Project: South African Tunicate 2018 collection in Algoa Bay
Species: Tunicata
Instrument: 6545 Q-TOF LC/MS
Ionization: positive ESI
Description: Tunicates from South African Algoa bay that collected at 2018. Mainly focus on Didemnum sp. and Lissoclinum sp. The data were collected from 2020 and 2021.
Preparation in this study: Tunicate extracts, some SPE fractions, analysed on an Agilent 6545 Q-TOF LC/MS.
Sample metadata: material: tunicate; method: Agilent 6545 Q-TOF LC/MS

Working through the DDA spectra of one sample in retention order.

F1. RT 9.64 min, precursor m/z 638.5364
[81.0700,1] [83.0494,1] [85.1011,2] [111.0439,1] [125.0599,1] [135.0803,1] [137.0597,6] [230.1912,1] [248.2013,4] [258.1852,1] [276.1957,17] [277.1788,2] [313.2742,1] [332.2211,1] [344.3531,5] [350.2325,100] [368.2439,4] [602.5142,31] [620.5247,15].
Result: Ion formula probably C38H72NO6+. (p = 0.65).
Annotated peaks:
m/z 137.0597 C8H9O2+
m/z 276.1957 C17H26NO2+
m/z 344.3531 C21H46NO2+
m/z 350.2325 C20H32NO4+
m/z 602.5142 C38H68NO4+
m/z 620.5247 C38H70NO5+

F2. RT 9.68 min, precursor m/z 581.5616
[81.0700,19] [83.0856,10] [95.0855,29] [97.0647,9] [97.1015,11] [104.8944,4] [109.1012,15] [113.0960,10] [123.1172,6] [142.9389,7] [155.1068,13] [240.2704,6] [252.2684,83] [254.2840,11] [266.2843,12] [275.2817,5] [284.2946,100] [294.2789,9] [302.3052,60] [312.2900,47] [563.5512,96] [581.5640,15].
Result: Ion formula C36H73N2O3+; adduct and structure open. (p = 0.99).
Annotated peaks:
m/z 81.0700 C6H9+
m/z 83.0856 C6H11+
m/z 95.0855 C7H11+
m/z 97.0647 C6H9O+
m/z 97.1015 C7H13+
m/z 109.1012 C8H13+
m/z 113.0960 C7H13O+
m/z 123.1172 C9H15+
m/z 155.1068 C9H15O2+
m/z 252.2684 C17H34N+
m/z 254.2840 C17H36N+
m/z 266.2843 C18H36N+
m/z 284.2946 C18H38NO+
m/z 294.2789 C19H36NO+
m/z 302.3052 C18H40NO2+
m/z 312.2900 C19H38NO2+
m/z 563.5512 C36H71N2O2+
m/z 581.5640 precursor

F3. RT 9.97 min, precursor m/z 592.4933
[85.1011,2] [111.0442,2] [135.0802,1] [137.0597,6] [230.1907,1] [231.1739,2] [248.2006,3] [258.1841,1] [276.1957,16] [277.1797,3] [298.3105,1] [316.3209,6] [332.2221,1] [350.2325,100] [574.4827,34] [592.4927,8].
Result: Level 4: C36H65NO5 | [M+H]+.
Annotated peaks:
m/z 137.0597 C8H9O2+
m/z 276.1957 C17H26NO2+
m/z 316.3209 C19H42NO2+
m/z 350.2325 C20H32NO4+
m/z 574.4827 C36H64NO4+
m/z 592.4927 precursor

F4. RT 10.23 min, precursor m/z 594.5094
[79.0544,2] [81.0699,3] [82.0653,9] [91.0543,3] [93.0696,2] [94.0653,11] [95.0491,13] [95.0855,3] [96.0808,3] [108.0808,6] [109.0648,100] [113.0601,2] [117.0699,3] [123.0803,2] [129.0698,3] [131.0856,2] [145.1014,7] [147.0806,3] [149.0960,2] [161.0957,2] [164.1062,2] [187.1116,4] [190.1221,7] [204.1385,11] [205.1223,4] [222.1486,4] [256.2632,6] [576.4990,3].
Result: Ion formula probably C36H68NO5+. (p = 0.70).
Annotated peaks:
m/z 82.0653 C5H8N+
m/z 94.0653 C6H8N+
m/z 95.0491 C6H7O+
m/z 108.0808 C7H10N+
m/z 109.0648 C7H9O+
m/z 145.1014 C11H13+
m/z 187.1116 C13H15O+
m/z 190.1221 C12H16NO+
m/z 204.1385 C13H18NO+
m/z 222.1486 C13H20NO2+
m/z 256.2632 C16H34NO+

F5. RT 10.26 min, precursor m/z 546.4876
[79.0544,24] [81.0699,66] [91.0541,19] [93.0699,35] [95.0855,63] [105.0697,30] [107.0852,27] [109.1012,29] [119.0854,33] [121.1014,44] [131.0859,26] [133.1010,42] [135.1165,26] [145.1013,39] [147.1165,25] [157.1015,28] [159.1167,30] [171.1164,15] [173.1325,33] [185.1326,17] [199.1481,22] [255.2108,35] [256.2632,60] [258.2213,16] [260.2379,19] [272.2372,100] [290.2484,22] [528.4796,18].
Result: Ion formula probably C35H64NO3+. (p = 0.88).
Annotated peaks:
m/z 79.0544 C6H7+
m/z 81.0699 C6H9+
m/z 91.0541 C7H7+
m/z 93.0699 C7H9+
m/z 95.0855 C7H11+
m/z 105.0697 C8H9+
m/z 107.0852 C8H11+
m/z 109.1012 C8H13+
m/z 119.0854 C9H11+
m/z 121.1014 C9H13+
m/z 131.0859 C10H11+
m/z 133.1010 C10H13+
m/z 135.1165 C10H15+
m/z 145.1013 C11H13+
m/z 147.1165 C11H15+
m/z 157.1015 C12H13+
m/z 159.1167 C12H15+
m/z 171.1164 C13H15+
m/z 173.1325 C13H17+
m/z 185.1326 C14H17+
m/z 199.1481 C15H19+
m/z 255.2108 C19H27+
m/z 256.2632 C16H34NO+
m/z 258.2213 C18H28N+
m/z 260.2379 C18H30N+
m/z 272.2372 C19H30N+
m/z 290.2484 C19H32NO+
m/z 528.4796 C35H62NO2+
Chance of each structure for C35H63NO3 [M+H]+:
CCCCCCCCCCCCCCCC(=O)NC(CO)(CO)CCc1ccc(CCCCCCCC)cc1 14%
none of these 86%

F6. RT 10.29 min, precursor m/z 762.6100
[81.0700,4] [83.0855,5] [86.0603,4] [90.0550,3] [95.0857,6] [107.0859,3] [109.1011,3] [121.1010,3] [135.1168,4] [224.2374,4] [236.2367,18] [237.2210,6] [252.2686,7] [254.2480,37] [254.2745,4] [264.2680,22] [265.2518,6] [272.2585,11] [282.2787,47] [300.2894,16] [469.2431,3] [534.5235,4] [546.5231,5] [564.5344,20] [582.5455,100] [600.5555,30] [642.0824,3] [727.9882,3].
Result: Likely formula C42H83NO10 ([M+H]+, ion C42H84NO10+). (p = 0.97).
Annotated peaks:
m/z 81.0700 C6H9+
m/z 83.0855 C6H11+
m/z 86.0603 C4H8NO+
m/z 95.0857 C7H11+
m/z 135.1168 C10H15+
m/z 236.2367 C16H30N+
m/z 237.2210 C16H29O+
m/z 252.2686 C17H34N+
m/z 254.2480 C16H32NO+
m/z 264.2680 C18H34N+
m/z 265.2518 C18H33O+
m/z 272.2585 C16H34NO2+
m/z 282.2787 C18H36NO+
m/z 300.2894 C18H38NO2+
m/z 534.5235 C35H68NO2+
m/z 564.5344 C36H70NO3+
m/z 582.5455 C36H72NO4+
m/z 600.5555 C36H74NO5+

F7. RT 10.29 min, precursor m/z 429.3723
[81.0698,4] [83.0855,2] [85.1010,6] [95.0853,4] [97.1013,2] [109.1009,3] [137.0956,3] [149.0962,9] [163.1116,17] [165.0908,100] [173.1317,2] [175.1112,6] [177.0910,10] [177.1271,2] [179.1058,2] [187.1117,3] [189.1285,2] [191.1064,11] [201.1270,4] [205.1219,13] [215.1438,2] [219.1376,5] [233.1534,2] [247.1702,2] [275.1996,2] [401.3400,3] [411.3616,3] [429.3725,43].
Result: Ion formula C29H49O2+; adduct and structure open. (p = 0.99).
Annotated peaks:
m/z 85.1010 C6H13+
m/z 149.0962 C10H13O+
m/z 163.1116 C11H15O+
m/z 165.0908 C10H13O2+
m/z 175.1112 C12H15O+
m/z 177.0910 C11H13O2+
m/z 191.1064 C12H15O2+
m/z 205.1219 C13H17O2+
m/z 219.1376 C14H19O2+
m/z 429.3725 precursor

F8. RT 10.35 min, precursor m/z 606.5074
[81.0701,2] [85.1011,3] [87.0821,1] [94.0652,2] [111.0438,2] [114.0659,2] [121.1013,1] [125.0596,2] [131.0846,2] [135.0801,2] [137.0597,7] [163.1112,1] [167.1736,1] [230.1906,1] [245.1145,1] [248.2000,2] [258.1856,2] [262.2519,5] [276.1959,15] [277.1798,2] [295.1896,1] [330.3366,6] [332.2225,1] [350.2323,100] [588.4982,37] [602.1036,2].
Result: Ion formula C37H68NO5+; adduct and structure open. (p = 0.93).
Annotated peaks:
m/z 137.0597 C8H9O2+
m/z 262.2519 C18H32N+
m/z 276.1959 C17H26NO2+
m/z 330.3366 C20H44NO2+
m/z 350.2323 C20H32NO4+
m/z 588.4982 C37H66NO4+

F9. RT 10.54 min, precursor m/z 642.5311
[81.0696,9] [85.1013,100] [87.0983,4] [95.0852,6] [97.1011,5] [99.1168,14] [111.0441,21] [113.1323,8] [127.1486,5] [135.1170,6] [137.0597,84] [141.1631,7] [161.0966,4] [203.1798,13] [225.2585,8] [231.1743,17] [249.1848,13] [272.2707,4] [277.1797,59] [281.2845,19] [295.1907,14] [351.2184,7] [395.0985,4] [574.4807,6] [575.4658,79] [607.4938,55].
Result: Likely formula C37H68O7 ([M+NH4]+, ion C37H72NO7+). (p = 0.92).
Annotated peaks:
m/z 81.0696 C6H9+
m/z 85.1013 C6H13+
m/z 95.0852 C7H11+
m/z 97.1011 C7H13+
m/z 99.1168 C7H15+
m/z 111.0441 C6H7O2+
m/z 113.1323 C8H17+
m/z 127.1486 C9H19+
m/z 135.1170 C10H15+
m/z 137.0597 C8H9O2+
m/z 141.1631 C10H21+
m/z 161.0966 C11H13O+
m/z 203.1798 C15H23+
m/z 225.2585 C16H33+
m/z 231.1743 C16H23O+
m/z 249.1848 C16H25O2+
m/z 277.1797 C17H25O3+
m/z 281.2845 C19H37O+
m/z 295.1907 C17H27O4+
m/z 575.4658 C36H63O5+
m/z 607.4938 C37H67O6+

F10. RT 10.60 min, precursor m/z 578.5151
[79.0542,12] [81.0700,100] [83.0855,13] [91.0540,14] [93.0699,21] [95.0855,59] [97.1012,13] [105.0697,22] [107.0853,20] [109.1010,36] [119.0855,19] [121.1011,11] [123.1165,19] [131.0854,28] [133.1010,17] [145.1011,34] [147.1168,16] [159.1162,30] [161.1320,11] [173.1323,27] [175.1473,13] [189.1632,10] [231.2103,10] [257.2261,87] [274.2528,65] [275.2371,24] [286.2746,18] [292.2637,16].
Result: Precursor ion composition C36H68NO4+; no structure assigned.
Annotated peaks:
m/z 79.0542 C6H7+
m/z 81.0700 C6H9+
m/z 83.0855 C6H11+
m/z 91.0540 C7H7+
m/z 93.0699 C7H9+
m/z 95.0855 C7H11+
m/z 97.1012 C7H13+
m/z 105.0697 C8H9+
m/z 107.0853 C8H11+
m/z 109.1010 C8H13+
m/z 119.0855 C9H11+
m/z 121.1011 C9H13+
m/z 123.1165 C9H15+
m/z 131.0854 C10H11+
m/z 133.1010 C10H13+
m/z 145.1011 C11H13+
m/z 147.1168 C11H15+
m/z 159.1162 C12H15+
m/z 161.1320 C12H17+
m/z 173.1323 C13H17+
m/z 175.1473 C13H19+
m/z 189.1632 C14H21+
m/z 231.2103 C17H27+
m/z 257.2261 C19H29+
m/z 274.2528 C19H32N+
m/z 275.2371 C19H31O+
m/z 286.2746 C17H36NO2+
m/z 292.2637 C19H34NO+

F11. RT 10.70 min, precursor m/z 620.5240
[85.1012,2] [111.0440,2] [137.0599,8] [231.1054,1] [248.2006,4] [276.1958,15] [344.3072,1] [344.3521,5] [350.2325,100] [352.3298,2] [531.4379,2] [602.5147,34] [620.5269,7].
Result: Likely formula C38H69NO5 ([M+H]+, ion C38H70NO5+). (p = 0.87).
Annotated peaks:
m/z 137.0599 C8H9O2+
m/z 276.1958 C17H26NO2+
m/z 344.3521 C21H46NO2+
m/z 350.2325 C20H32NO4+
m/z 602.5147 C38H68NO4+
m/z 620.5269 precursor

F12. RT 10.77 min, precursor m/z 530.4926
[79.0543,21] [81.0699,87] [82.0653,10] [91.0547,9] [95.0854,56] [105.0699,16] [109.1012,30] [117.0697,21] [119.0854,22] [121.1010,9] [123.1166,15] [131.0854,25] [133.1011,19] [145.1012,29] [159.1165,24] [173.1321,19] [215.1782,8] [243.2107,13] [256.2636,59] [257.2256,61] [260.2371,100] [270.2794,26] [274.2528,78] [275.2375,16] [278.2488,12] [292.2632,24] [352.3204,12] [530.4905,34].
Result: Ion formula C35H64NO2+; adduct and structure open. (p = 0.96).
Annotated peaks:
m/z 79.0543 C6H7+
m/z 81.0699 C6H9+
m/z 82.0653 C5H8N+
m/z 91.0547 C7H7+
m/z 95.0854 C7H11+
m/z 105.0699 C8H9+
m/z 109.1012 C8H13+
m/z 117.0697 C9H9+
m/z 119.0854 C9H11+
m/z 121.1010 C9H13+
m/z 123.1166 C9H15+
m/z 131.0854 C10H11+
m/z 133.1011 C10H13+
m/z 145.1012 C11H13+
m/z 159.1165 C12H15+
m/z 173.1321 C13H17+
m/z 215.1782 C16H23+
m/z 243.2107 C18H27+
m/z 256.2636 C16H34NO+
m/z 257.2256 C19H29+
m/z 260.2371 C18H30N+
m/z 270.2794 C17H36NO+
m/z 274.2528 C19H32N+
m/z 275.2375 C19H31O+
m/z 278.2488 C18H32NO+
m/z 292.2632 C19H34NO+
m/z 352.3204 C22H42NO2+
m/z 530.4905 precursor
